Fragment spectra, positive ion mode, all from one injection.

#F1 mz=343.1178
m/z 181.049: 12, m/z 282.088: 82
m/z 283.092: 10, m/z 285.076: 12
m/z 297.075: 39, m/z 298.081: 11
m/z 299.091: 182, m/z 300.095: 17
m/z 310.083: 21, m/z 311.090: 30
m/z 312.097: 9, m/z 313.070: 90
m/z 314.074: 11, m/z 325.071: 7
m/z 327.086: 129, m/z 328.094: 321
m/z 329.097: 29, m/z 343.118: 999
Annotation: Ion formula C19H19O6+; adduct and structure open. Likely class: Flavonoids. (p = 1.00). RT 7.7 min.
Peaks:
- 343.118 = C19H19O6+ precursor
- 328.094 = C18H16O6+•
- 327.086 = C18H15O6+ loss of CH4
- 313.070 = C17H13O6+ loss of C2H6
- 311.090 = C18H15O5+ loss of CH4O
- 299.091 = C17H15O5+ loss of C2H4O
- 297.075 = C17H13O5+ loss of C2H6O
- 282.088 = C17H14O4+•

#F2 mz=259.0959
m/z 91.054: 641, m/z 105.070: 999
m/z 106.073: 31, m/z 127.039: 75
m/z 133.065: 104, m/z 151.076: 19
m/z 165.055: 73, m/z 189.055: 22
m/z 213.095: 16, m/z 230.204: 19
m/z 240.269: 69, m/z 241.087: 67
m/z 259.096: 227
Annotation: [M+H]+ of C15H14O4. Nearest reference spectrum 2',4',6'-Trihydroxydihydrochalcone, O=C(CCc1ccccc1)c1c(O)cc(O)cc1O; the fit is partial, so an isomer is as likely. RT 7.8 min.
Peaks:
- 259.096 = C15H15O4+ precursor
- 241.087 = C15H13O3+ loss of H2O
- 133.065 = C9H9O+ loss of C6H6O3
- 127.039 = C6H7O3+ loss of C9H8O
- 105.070 = C8H9+ loss of C7H6O4
- 91.054 = C7H7+ loss of C8H8O4

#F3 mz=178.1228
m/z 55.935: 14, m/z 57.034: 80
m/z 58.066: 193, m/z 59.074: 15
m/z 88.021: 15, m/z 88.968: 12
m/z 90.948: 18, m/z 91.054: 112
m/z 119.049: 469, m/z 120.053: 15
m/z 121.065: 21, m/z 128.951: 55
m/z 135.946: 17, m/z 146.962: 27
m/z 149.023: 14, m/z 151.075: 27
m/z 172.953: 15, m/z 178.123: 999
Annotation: Ion formula C11H16NO+; adduct and structure open. (p = 1.00). RT 7.8 min.
Chance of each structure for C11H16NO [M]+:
- (3-formylphenyl)methyl-trimethylazanium, C[N+](C)(C)Cc1cccc(C=O)c1 (0.34)
- (2-formylphenyl)methyl-trimethylazanium, C[N+](C)(C)Cc1ccccc1C=O (0.27)
- trimethyl(phenacyl)azanium, C[N+](C)(C)CC(=O)c1ccccc1 (0.16)
- (4-formylphenyl)methyl-trimethylazanium, C[N+](C)(C)Cc1ccc(C=O)cc1 (0.04)
- none of these (0.19)
Peaks:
- 178.123 = C11H16NO+ precursor
- 121.065 = C8H9O+ loss of C3H7N
- 119.049 = C8H7O+ loss of C3H9N
- 91.054 = C7H7+ loss of C4H9NO
- 58.066 = C3H8N+ loss of C8H8O
- 57.034 = C3H5O+ loss of C8H11N

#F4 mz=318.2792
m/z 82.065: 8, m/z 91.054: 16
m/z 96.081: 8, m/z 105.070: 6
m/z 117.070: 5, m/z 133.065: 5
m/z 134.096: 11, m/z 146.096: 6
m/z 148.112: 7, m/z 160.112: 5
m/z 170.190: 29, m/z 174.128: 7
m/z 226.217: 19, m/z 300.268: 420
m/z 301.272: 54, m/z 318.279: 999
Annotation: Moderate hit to Preussin, C(c1ccccc1)C1C(O)CC(CCCCCCCCC)N1C; C21H35NO as [M+H]+. The formula is firmer than the structure. RT 7.8 min.
Peaks:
- 318.279 = C21H36NO+ precursor
- 300.268 = C21H34N+ loss of H2O
- 226.217 = C14H28NO+ loss of C7H8
- 174.128 = C12H16N+ loss of C9H20O
- 170.190 = C11H24N+ loss of C10H12O
- 160.112 = C11H14N+ loss of C10H22O
- 148.112 = C10H14N+ loss of C11H22O
- 146.096 = C10H12N+ loss of C11H24O
- 134.096 = C9H12N+ loss of C12H24O
- 133.065 = C9H9O+ loss of C12H27N
- 117.070 = C9H9+
- 105.070 = C8H9+
- 96.081 = C6H10N+
- 91.054 = C7H7+
- 82.065 = C5H8N+

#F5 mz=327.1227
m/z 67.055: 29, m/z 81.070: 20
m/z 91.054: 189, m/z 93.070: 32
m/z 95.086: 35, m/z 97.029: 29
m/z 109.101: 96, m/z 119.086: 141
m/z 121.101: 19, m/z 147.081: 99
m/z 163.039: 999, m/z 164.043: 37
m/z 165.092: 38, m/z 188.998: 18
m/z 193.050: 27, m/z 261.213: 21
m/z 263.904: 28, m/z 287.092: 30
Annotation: Putatively 7-[(E)-3-methyl-4-(4-methyl-5-oxo-2H-furan-2-yl)but-2-enoxy]chromen-2-one (C19H18O5, [M+H]+): c12ccc(OCC=C(C)CC3C=C(C)C(=O)O3)cc1oc(=O)cc2. RT 7.9 min.
Peaks:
- 165.092 = C10H13O2+ (*CC=C(C)CC1C=C(C)C(=O)O1)
- 163.039 = C9H7O3+ (*Oc1ccc2ccc(=O)oc2c1)
- 147.081 = C10H11O+ loss of C9H8O4
- 121.101 = C9H13+
- 119.086 = C9H11+
- 109.101 = C8H13+
- 97.029 = C5H5O2+ (*C1C=C(C)C(=O)O1)
- 95.086 = C7H11+
- 93.070 = C7H9+
- 91.054 = C7H7+
- 81.070 = C6H9+
- 67.055 = C5H7+

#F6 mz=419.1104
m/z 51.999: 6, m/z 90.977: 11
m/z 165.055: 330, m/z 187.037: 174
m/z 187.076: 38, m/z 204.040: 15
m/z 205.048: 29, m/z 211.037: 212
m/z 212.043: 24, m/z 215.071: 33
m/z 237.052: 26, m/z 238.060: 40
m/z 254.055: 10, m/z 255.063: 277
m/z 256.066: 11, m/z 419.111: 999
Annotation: Ion formula C22H20NaO7+; adduct and structure open. (p = 0.98). RT 7.9 min.
Peaks:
- 419.111 = C22H20NaO7+ precursor
- 255.063 = C13H12NaO4+ loss of C9H8O3
- 238.060 = C13H11NaO3+•
- 237.052 = C13H10NaO3+ loss of C9H10O4
- 215.071 = C13H11O3+
- 211.037 = C11H8NaO3+
- 205.048 = C9H10NaO4+
- 187.076 = C12H11O2+
- 187.037 = C9H8NaO3+
- 165.055 = C9H9O3+

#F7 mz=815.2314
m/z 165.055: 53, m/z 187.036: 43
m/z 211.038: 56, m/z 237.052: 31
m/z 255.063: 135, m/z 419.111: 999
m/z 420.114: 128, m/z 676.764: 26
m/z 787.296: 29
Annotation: Ion formula C44H40NaO14+; adduct and structure open. (p = 1.00). RT 7.9 min.
Peaks:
- 419.111 = C22H20NaO7+
- 255.063 = C13H12NaO4+
- 211.038 = C11H8NaO3+
- 187.036 = C9H8NaO3+
- 165.055 = C9H9O3+

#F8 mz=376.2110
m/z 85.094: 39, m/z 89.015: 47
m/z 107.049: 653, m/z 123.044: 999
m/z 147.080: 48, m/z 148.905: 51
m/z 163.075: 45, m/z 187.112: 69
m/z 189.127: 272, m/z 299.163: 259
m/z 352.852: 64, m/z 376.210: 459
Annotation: Ion C21H30NO5+, likely [M+NH4]+ of C21H26O5; structure open. (p = 0.99). RT 8.0 min.
Chance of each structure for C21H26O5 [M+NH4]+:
- CC(=O)OC(CCCCc1ccc(O)cc1)CCc1ccc(O)c(O)c1 (0.47)
- CC(=O)OC(CCCCc1ccc(O)c(O)c1)CCc1ccc(O)cc1 (0.10)
- none of these (0.43)
Peaks:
- 376.210 = C21H30NO5+ precursor
- 299.163 = C19H23O3+ loss of C2H7NO2
- 189.127 = C13H17O+ loss of C8H13NO4
- 187.112 = C13H15O+ loss of C8H15NO4
- 163.075 = C10H11O2+
- 147.080 = C10H11O+
- 123.044 = C7H7O2+
- 107.049 = C7H7O+

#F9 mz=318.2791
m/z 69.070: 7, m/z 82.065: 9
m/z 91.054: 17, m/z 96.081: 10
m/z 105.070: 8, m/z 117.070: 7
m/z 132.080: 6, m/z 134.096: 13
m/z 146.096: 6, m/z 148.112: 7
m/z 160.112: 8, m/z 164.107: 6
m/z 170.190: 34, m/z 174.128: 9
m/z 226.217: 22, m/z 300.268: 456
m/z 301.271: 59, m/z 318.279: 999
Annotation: C21H35NO, [M+H]+: Preussin or an isomer (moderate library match). CCCCCCCCCC1CC(O)C(Cc2ccccc2)N1C. RT 8.0 min.
Peaks:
- 318.279 = C21H36NO+ precursor
- 300.268 = C21H34N+ loss of H2O
- 226.217 = C14H28NO+ loss of C7H8
- 174.128 = C12H16N+ loss of C9H20O
- 170.190 = C11H24N+ loss of C10H12O
- 164.107 = C10H14NO+ loss of C11H22
- 160.112 = C11H14N+ loss of C10H22O
- 148.112 = C10H14N+ loss of C11H22O
- 146.096 = C10H12N+ loss of C11H24O
- 134.096 = C9H12N+ loss of C12H24O
- 132.080 = C9H10N+ loss of C12H26O
- 117.070 = C9H9+
- 105.070 = C8H9+
- 96.081 = C6H10N+
- 91.054 = C7H7+
- 82.065 = C5H8N+

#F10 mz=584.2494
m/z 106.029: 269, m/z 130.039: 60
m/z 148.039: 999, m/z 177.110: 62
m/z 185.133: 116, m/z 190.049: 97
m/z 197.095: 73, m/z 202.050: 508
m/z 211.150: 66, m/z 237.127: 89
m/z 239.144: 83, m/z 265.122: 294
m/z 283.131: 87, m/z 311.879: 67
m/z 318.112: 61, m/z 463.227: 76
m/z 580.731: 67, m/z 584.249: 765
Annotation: [M+H]+ of C31H37NO10. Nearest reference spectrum Pyripyropene A, CC(=O)OCC1(C)C(OC(C)=O)CCC2(C)C1CC(OC(C)=O)C1(C)Oc3cc(-c4cccnc4)oc(=O)c3C(O)C21; the fit is partial, so an isomer is as likely. RT 8.0 min.
Peaks:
- 584.249 = C31H38NO10+ precursor
- 318.112 = C20H16NO3+
- 265.122 = C18H17O2+
- 239.144 = C17H19O+
- 202.050 = C11H8NO3+
- 185.133 = C14H17+
- 148.039 = C8H6NO2+
- 106.029 = C6H4NO+

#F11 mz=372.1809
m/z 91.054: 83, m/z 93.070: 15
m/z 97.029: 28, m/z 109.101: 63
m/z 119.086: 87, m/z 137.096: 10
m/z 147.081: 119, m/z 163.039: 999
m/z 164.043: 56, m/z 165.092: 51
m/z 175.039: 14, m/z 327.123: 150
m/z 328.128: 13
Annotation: Ion formula C21H26NO5+; adduct and structure open. (p = 0.98). RT 8.0 min.
Peaks:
- 327.123 = C19H19O5+ loss of C2H7N
- 165.092 = C10H13O2+
- 163.039 = C9H7O3+
- 147.081 = C10H11O+
- 119.086 = C9H11+
- 109.101 = C8H13+
- 91.054 = C7H7+

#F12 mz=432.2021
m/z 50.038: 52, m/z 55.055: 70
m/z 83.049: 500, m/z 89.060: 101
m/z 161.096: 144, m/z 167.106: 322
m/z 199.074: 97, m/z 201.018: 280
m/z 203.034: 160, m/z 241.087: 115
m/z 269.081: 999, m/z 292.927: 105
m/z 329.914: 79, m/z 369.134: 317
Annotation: Ion C23H30NO7+, likely [M+NH4]+ of C23H26O7; structure open. (p = 0.98). RT 8.0 min.
Chance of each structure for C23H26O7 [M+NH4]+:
- CC=C(C)C(=O)OC(COc1c2occc2cc2ccc(=O)oc12)C(C)(C)OCC (in silico) (0.17)
- none of these (0.83)
Peaks:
- 369.134 = C21H21O6+ loss of C2H9NO
- 269.081 = C16H13O4+ loss of C7H17NO3
- 241.087 = C15H13O3+ loss of C8H17NO4
- 203.034 = C11H7O4+
- 167.106 = C10H15O2+
- 161.096 = C11H13O+
- 89.060 = C4H9O2+
- 83.049 = C5H7O+
- 55.055 = C4H7+

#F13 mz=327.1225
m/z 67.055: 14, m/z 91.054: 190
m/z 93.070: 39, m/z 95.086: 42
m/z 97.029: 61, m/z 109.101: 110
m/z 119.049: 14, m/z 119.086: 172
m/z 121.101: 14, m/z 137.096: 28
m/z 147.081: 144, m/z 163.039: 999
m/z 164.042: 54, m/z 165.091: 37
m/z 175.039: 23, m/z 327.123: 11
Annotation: C19H18O5, seen as [M+H]+. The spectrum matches 7-[(E)-3-methyl-4-(4-methyl-5-oxo-2H-furan-2-yl)but-2-enoxy]chromen-2-one, CC(=CCOc1ccc2ccc(=O)oc2c1)CC1C=C(C)C(=O)O1 (MSI level 2). Isomers are not excluded. May be an in-source fragment of F11. RT 8.1 min.
Peaks:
- 327.123 = C19H19O5+ precursor
- 175.039 = C10H7O3+ loss of C9H12O2
- 165.091 = C10H13O2+ (*CC=C(C)CC1C=C(C)C(=O)O1)
- 163.039 = C9H7O3+ (*Oc1ccc2ccc(=O)oc2c1)
- 147.081 = C10H11O+ loss of C9H8O4
- 137.096 = C9H13O+ loss of C10H6O4
- 121.101 = C9H13+
- 119.086 = C9H11+
- 119.049 = C8H7O+
- 109.101 = C8H13+
- 97.029 = C5H5O2+ (*C1C=C(C)C(=O)O1)
- 95.086 = C7H11+
- 93.070 = C7H9+
- 91.054 = C7H7+
- 67.055 = C5H7+

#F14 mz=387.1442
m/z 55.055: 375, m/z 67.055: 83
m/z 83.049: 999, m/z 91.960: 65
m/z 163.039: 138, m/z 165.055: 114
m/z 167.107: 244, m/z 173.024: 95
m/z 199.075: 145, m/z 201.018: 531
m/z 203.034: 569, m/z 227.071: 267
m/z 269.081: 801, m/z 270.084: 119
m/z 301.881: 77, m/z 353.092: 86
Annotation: CC=C(C)C(=O)OC(COc1c2occc2cc2ccc(=O)oc12)C(C)(C)O or a close isomer (C21H22O7, [M+H]+). (p = 0.91). RT 8.1 min.
Chance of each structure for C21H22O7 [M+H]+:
- CC=C(C)C(=O)OC(COc1c2occc2cc2ccc(=O)oc12)C(C)(C)O (0.26)
- Heraclenol 2'-O-senecioate, CC(C)=CC(=O)OC(COc1c2occc2cc2ccc(=O)oc12)C(C)(C)O (0.16)
- CC=C(C)C(=O)OC(C)(C)C(O)COc1c2occc2cc2ccc(=O)oc12 (0.06)
- none of these (0.52)
Peaks:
- 269.081 = C16H13O4+ loss of C5H10O3
- 227.071 = C14H11O3+ loss of C7H12O4
- 203.034 = C11H7O4+ loss of C10H16O3
- 199.075 = C13H11O2+ loss of C8H12O5
- 167.107 = C10H15O2+
- 165.055 = C9H9O3+
- 163.039 = C9H7O3+
- 83.049 = C5H7O+
- 67.055 = C5H7+
- 55.055 = C4H7+

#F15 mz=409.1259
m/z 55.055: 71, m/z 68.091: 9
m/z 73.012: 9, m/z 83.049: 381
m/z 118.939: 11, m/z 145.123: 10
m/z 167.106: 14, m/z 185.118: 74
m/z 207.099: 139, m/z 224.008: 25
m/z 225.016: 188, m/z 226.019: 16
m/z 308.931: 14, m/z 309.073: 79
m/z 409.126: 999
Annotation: Putatively [3-hydroxy-3-methyl-1-(7-oxofuro[3,2-g]chromen-9-yl)oxybutan-2-yl] (Z)-2-methylbut-2-enoate (C21H22O7, [M+Na]+): C(C)(C)(O)C(COc1c2occc2cc2ccc(=O)oc12)OC(=O)C(C)=CC The isomer [3-hydroxy-2-methyl-4-(7-oxofuro[3,2-g]chromen-9-yl)oxybutan-2-yl] (Z)-2-methylbut-2-enoate (CC=C(C)C(=O)OC(C)(C)C(O)COc1c2occc2cc2ccc(=O)oc12) fits about as well. RT 8.1 min.
Peaks:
- 409.126 = C21H22NaO7+ precursor
- 309.073 = C16H14NaO5+ loss of C5H8O2
- 225.016 = C11H6NaO4+ loss of C10H16O3
- 207.099 = C10H16NaO3+
- 167.106 = C10H15O2+
- 83.049 = C5H7O+
- 55.055 = C4H7+

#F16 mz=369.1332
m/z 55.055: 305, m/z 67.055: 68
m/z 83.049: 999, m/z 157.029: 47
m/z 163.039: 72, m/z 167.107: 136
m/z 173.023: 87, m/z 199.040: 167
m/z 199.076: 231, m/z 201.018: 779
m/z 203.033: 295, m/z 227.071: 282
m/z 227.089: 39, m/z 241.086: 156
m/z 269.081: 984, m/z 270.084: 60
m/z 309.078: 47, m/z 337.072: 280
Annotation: Ion formula C21H21O6+; adduct and structure open. (p = 1.00). RT 8.1 min.
Peaks:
- 269.081 = C16H13O4+ loss of C5H8O2
- 241.086 = C15H13O3+ loss of C6H8O3
- 227.071 = C14H11O3+ loss of C7H10O3
- 203.033 = C11H7O4+ loss of C10H14O2
- 199.076 = C13H11O2+ loss of C8H10O4
- 199.040 = C12H7O3+ loss of C9H14O3
- 167.107 = C10H15O2+
- 163.039 = C9H7O3+
- 83.049 = C5H7O+
- 67.055 = C5H7+
- 55.055 = C4H7+

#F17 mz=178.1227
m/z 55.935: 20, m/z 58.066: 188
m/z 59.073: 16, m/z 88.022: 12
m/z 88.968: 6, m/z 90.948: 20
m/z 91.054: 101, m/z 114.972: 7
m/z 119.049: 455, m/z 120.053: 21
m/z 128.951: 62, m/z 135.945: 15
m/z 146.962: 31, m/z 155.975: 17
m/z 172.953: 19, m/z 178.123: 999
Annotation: Ion formula C11H16NO+; adduct and structure open. (p = 1.00). RT 8.1 min.
Chance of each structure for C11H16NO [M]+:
- (3-formylphenyl)methyl-trimethylazanium, C[N+](C)(C)Cc1cccc(C=O)c1 (0.34)
- (2-formylphenyl)methyl-trimethylazanium, C[N+](C)(C)Cc1ccccc1C=O (0.27)
- trimethyl(phenacyl)azanium, C[N+](C)(C)CC(=O)c1ccccc1 (0.16)
- (4-formylphenyl)methyl-trimethylazanium, C[N+](C)(C)Cc1ccc(C=O)cc1 (0.04)
- none of these (0.19)
Peaks:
- 178.123 = C11H16NO+ precursor
- 119.049 = C8H7O+ loss of C3H9N
- 91.054 = C7H7+ loss of C4H9NO
- 58.066 = C3H8N+ loss of C8H8O

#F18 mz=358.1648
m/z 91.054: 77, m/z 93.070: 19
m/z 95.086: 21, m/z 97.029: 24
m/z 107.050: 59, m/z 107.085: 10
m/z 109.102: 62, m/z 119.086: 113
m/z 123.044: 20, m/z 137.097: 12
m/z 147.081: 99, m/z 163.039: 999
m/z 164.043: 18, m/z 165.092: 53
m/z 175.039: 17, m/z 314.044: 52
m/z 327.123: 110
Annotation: Ion formula probably C20H24NO5+. (p = 0.85). RT 8.2 min.
Peaks:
- 327.123 = C19H19O5+ loss of CH5N
- 165.092 = C10H13O2+ loss of C10H11NO3
- 163.039 = C9H7O3+ loss of C11H17NO2
- 147.081 = C10H11O+
- 119.086 = C9H11+
- 109.102 = C8H13+
- 107.050 = C7H7O+
- 91.054 = C7H7+

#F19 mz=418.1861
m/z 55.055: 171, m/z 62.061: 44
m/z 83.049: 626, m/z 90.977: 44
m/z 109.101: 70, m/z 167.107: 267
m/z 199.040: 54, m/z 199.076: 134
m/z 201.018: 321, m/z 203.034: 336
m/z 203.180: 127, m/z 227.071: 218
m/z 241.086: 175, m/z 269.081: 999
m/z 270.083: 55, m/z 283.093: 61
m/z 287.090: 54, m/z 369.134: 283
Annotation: Ion C22H28NO7+, likely [M+NH4]+ of C22H24O7; structure open. Likely class: Coumarins and derivatives. (p = 0.98). RT 8.2 min.
Chance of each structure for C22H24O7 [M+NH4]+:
- CC=C(C)C(=O)OC(COc1c2occc2cc2ccc(=O)oc12)C(C)(C)OC (in silico) (0.17)
- none of these (0.83)
Peaks:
- 369.134 = C21H21O6+ loss of CH7NO
- 269.081 = C16H13O4+ loss of C6H15NO3
- 241.086 = C15H13O3+ loss of C7H15NO4
- 227.071 = C14H11O3+ loss of C8H17NO4
- 203.180 = C15H23+
- 203.034 = C11H7O4+
- 199.076 = C13H11O2+
- 167.107 = C10H15O2+
- 109.101 = C8H13+
- 83.049 = C5H7O+
- 55.055 = C4H7+

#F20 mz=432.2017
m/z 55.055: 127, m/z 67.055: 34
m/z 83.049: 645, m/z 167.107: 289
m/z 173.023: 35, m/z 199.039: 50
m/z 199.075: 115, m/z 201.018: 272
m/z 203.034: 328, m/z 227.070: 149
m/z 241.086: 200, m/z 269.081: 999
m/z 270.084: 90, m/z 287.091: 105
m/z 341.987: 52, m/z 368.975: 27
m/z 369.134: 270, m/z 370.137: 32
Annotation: Ion C23H30NO7+, likely [M+NH4]+ of C23H26O7; structure open. (p = 1.00). RT 8.2 min.
Chance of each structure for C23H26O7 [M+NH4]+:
- CC=C(C)C(=O)OC(COc1c2occc2cc2ccc(=O)oc12)C(C)(C)OCC (in silico) (0.17)
- none of these (0.83)
Peaks:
- 369.134 = C21H21O6+ loss of C2H9NO
- 287.091 = C16H15O5+ loss of C7H15NO2
- 269.081 = C16H13O4+ loss of C7H17NO3
- 241.086 = C15H13O3+ loss of C8H17NO4
- 227.070 = C14H11O3+
- 203.034 = C11H7O4+
- 199.075 = C13H11O2+
- 199.039 = C12H7O3+
- 167.107 = C10H15O2+
- 83.049 = C5H7O+
- 55.055 = C4H7+

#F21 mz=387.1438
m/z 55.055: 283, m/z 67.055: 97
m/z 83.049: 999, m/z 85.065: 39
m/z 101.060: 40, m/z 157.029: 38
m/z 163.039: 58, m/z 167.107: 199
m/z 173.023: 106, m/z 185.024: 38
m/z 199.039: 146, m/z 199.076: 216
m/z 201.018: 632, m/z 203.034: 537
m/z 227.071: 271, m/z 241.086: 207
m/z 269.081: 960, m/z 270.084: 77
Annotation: C21H22O7, seen as [M+H]+. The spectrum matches [3-hydroxy-3-methyl-1-(7-oxofuro[3,2-g]chromen-9-yl)oxybutan-2-yl] (Z)-2-methylbut-2-enoate, CC=C(C)C(=O)OC(COc1c2occc2cc2ccc(=O)oc12)C(C)(C)O (MSI level 2). Ambiguous: [3-hydroxy-2-methyl-4-(7-oxofuro[3,2-g]chromen-9-yl)oxybutan-2-yl] (Z)-2-methylbut-2-enoate (CC=C(C)C(=O)OC(C)(C)C(O)COc1c2occc2cc2ccc(=O)oc12) fits too. RT 8.2 min.
Peaks:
- 269.081 = C16H13O4+ loss of C5H10O3
- 241.086 = C15H13O3+ loss of C6H10O4
- 227.071 = C14H11O3+ loss of C7H12O4
- 203.034 = C11H7O4+ loss of C10H16O3
- 199.076 = C13H11O2+ loss of C8H12O5
- 199.039 = C12H7O3+ loss of C9H16O4
- 167.107 = C10H15O2+
- 163.039 = C9H7O3+
- 101.060 = C5H9O2+
- 85.065 = C5H9O+
- 83.049 = C5H7O+
- 67.055 = C5H7+
- 55.055 = C4H7+

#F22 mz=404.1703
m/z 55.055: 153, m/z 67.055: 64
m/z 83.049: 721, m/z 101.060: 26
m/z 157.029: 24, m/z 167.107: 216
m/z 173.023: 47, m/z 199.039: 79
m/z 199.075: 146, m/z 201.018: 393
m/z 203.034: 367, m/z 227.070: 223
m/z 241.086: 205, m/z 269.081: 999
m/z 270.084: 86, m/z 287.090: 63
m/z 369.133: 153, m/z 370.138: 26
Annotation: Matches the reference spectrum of [3-hydroxy-3-methyl-1-(7-oxofuro[3,2-g]chromen-9-yl)oxybutan-2-yl] (Z)-2-methylbut-2-enoate. Formula C21H22O7, ion [M+NH4]+, structure CC=C(C)C(=O)OC(COc1c2occc2cc2ccc(=O)oc12)C(C)(C)O. Ambiguous: [3-hydroxy-2-methyl-4-(7-oxofuro[3,2-g]chromen-9-yl)oxybutan-2-yl] (Z)-2-methylbut-2-enoate (CC=C(C)C(=O)OC(C)(C)C(O)COc1c2occc2cc2ccc(=O)oc12) fits too. RT 8.2 min.
Peaks:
- 369.133 = C21H21O6+ loss of H2O + NH3
- 287.090 = C16H15O5+ loss of C5H11NO2
- 269.081 = C16H13O4+ loss of C5H13NO3
- 241.086 = C15H13O3+ loss of C6H13NO4
- 227.070 = C14H11O3+ loss of C7H15NO4
- 203.034 = C11H7O4+
- 199.075 = C13H11O2+
- 199.039 = C12H7O3+
- 167.107 = C10H15O2+
- 101.060 = C5H9O2+
- 83.049 = C5H7O+
- 67.055 = C5H7+
- 55.055 = C4H7+

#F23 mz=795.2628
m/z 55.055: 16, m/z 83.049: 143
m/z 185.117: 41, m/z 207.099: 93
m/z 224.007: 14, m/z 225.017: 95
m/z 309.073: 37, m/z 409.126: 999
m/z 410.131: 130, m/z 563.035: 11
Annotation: Ion formula C42H44NaO14+; adduct and structure open. (p = 1.00). RT 8.2 min.
Peaks:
- 409.126 = C21H22NaO7+
- 225.017 = C11H6NaO4+
- 207.099 = C10H16NaO3+
- 185.117 = C10H17O3+
- 83.049 = C5H7O+

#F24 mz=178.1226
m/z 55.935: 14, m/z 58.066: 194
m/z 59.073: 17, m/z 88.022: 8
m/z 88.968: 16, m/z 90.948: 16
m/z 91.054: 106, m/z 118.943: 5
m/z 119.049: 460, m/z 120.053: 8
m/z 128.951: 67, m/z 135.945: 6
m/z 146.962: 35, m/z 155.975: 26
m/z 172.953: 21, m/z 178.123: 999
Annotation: Ion formula C11H16NO+; adduct and structure open. (p = 1.00). RT 8.3 min.
Chance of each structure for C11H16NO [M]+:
- (3-formylphenyl)methyl-trimethylazanium, C[N+](C)(C)Cc1cccc(C=O)c1 (0.34)
- (2-formylphenyl)methyl-trimethylazanium, C[N+](C)(C)Cc1ccccc1C=O (0.27)
- trimethyl(phenacyl)azanium, C[N+](C)(C)CC(=O)c1ccccc1 (0.16)
- (4-formylphenyl)methyl-trimethylazanium, C[N+](C)(C)Cc1ccc(C=O)cc1 (0.04)
- none of these (0.19)
Peaks:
- 178.123 = C11H16NO+ precursor
- 119.049 = C8H7O+ loss of C3H9N
- 91.054 = C7H7+ loss of C4H9NO
- 58.066 = C3H8N+ loss of C8H8O

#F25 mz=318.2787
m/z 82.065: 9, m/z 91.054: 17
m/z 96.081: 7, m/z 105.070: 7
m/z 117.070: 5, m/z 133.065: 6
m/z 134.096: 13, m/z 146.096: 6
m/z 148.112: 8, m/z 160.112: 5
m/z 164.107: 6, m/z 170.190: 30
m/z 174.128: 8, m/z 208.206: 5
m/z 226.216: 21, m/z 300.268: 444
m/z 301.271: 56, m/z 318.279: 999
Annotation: C21H35NO, [M+H]+: Preussin or an isomer (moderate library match). CCCCCCCCCC1CC(O)C(Cc2ccccc2)N1C. RT 8.4 min.
Peaks:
- 318.279 = C21H36NO+ precursor
- 300.268 = C21H34N+ loss of H2O
- 226.216 = C14H28NO+ loss of C7H8
- 208.206 = C14H26N+ loss of C7H10O
- 174.128 = C12H16N+ loss of C9H20O
- 170.190 = C11H24N+ loss of C10H12O
- 164.107 = C10H14NO+ loss of C11H22
- 160.112 = C11H14N+ loss of C10H22O
- 148.112 = C10H14N+ loss of C11H22O
- 146.096 = C10H12N+ loss of C11H24O
- 134.096 = C9H12N+ loss of C12H24O
- 133.065 = C9H9O+ loss of C12H27N
- 117.070 = C9H9+
- 105.070 = C8H9+
- 96.081 = C6H10N+
- 91.054 = C7H7+
- 82.065 = C5H8N+

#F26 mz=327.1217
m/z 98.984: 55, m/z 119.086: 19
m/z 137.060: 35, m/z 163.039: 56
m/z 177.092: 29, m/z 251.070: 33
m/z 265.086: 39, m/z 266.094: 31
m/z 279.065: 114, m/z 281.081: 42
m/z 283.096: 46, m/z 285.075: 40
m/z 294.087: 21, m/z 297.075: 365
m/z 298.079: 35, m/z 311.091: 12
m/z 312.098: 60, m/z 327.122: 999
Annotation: Ion C19H19O5+, likely [M+H]+ of C19H18O5; structure open. (p = 0.94). RT 8.4 min.
Peaks:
- 327.122 = C19H19O5+ precursor
- 297.075 = C17H13O5+ loss of C2H6
- 283.096 = C17H15O4+ loss of C2H4O
- 281.081 = C17H13O4+ loss of C2H6O
- 279.065 = C17H11O4+ loss of C2H8O
- 265.086 = C17H13O3+ loss of C2H6O2
- 251.070 = C16H11O3+ loss of C3H8O2
- 177.092 = C11H13O2+ loss of C8H6O3
- 163.039 = C9H7O3+ loss of C10H12O2
- 137.060 = C8H9O2+ loss of C11H10O3
- 119.086 = C9H11+

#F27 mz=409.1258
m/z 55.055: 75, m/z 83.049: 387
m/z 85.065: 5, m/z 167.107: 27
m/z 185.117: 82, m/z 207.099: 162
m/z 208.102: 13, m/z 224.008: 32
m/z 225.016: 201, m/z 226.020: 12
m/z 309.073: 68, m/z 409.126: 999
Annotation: Putatively [3-hydroxy-3-methyl-1-(7-oxofuro[3,2-g]chromen-9-yl)oxybutan-2-yl] (Z)-2-methylbut-2-enoate (C21H22O7, [M+Na]+): CC=C(C)C(=O)OC(COc1c2occc2cc2ccc(=O)oc12)C(C)(C)O Ambiguous: [3-hydroxy-2-methyl-4-(7-oxofuro[3,2-g]chromen-9-yl)oxybutan-2-yl] (Z)-2-methylbut-2-enoate (CC=C(C)C(=O)OC(C)(C)C(O)COc1c2occc2cc2ccc(=O)oc12) fits too. RT 8.4 min.
Peaks:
- 409.126 = C21H22NaO7+ precursor
- 309.073 = C16H14NaO5+ loss of C5H8O2
- 225.016 = C11H6NaO4+ loss of C10H16O3
- 207.099 = C10H16NaO3+
- 185.117 = C10H17O3+
- 167.107 = C10H15O2+
- 83.049 = C5H7O+
- 55.055 = C4H7+

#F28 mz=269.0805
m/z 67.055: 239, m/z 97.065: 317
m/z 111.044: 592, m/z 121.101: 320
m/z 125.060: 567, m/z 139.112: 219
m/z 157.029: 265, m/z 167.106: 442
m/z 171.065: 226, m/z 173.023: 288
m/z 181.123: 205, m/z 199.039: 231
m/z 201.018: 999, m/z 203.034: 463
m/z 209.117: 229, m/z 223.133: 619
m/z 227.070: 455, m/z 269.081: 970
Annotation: Ion formula C16H13O4+; adduct and structure open. (p = 1.00). RT 8.4 min.
Chance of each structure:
- Heraclenol, CC(C)(O)C(O)COc1c2occc2cc2ccc(=O)oc12 as [M+H-2H2O]+ (0.30)
- Heraclenin, CC1(C)OC1COc1c2occc2cc2ccc(=O)oc12 as [M+H-H2O]+ (0.11)
- HY-N3480, C=C(C)C(O)COc1c2occc2cc2ccc(=O)oc12 as [M+H-H2O]+ (0.09)
- none of these (0.50)
Peaks:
- 269.081 = C16H13O4+ precursor
- 227.070 = C14H11O3+ loss of C2H2O
- 203.034 = C11H7O4+ loss of C5H6
- 199.039 = C12H7O3+ loss of C4H6O
- 111.044 = C6H7O2+ loss of C10H6O2
- 67.055 = C5H7+

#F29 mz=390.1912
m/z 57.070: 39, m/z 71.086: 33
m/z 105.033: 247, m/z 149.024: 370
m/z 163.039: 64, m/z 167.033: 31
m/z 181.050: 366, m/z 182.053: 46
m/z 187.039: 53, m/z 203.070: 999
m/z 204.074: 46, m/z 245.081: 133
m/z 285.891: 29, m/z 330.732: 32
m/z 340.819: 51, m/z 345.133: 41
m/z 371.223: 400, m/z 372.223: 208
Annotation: Ion C21H28NO6+, likely [M+NH4]+ of C21H24O6; structure open. (p = 0.92). RT 8.5 min.
Peaks:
- 345.133 = C19H21O6+ loss of C2H7N
- 245.081 = C14H13O4+ loss of C7H15NO2
- 203.070 = C12H11O3+ loss of C9H17NO3
- 187.039 = C11H7O3+
- 181.050 = C9H9O4+
- 163.039 = C9H7O3+
- 149.024 = C8H5O3+
- 105.033 = C7H5O+

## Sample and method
Mass spectrometer: Q-Exactive plus
Preparation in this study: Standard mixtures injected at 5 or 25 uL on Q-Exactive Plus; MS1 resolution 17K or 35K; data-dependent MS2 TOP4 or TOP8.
Sample metadata: dose: concentration level 2; run type: standard; material: NIH standard mixture; method: MS1 resolution 35K, TOP4
Data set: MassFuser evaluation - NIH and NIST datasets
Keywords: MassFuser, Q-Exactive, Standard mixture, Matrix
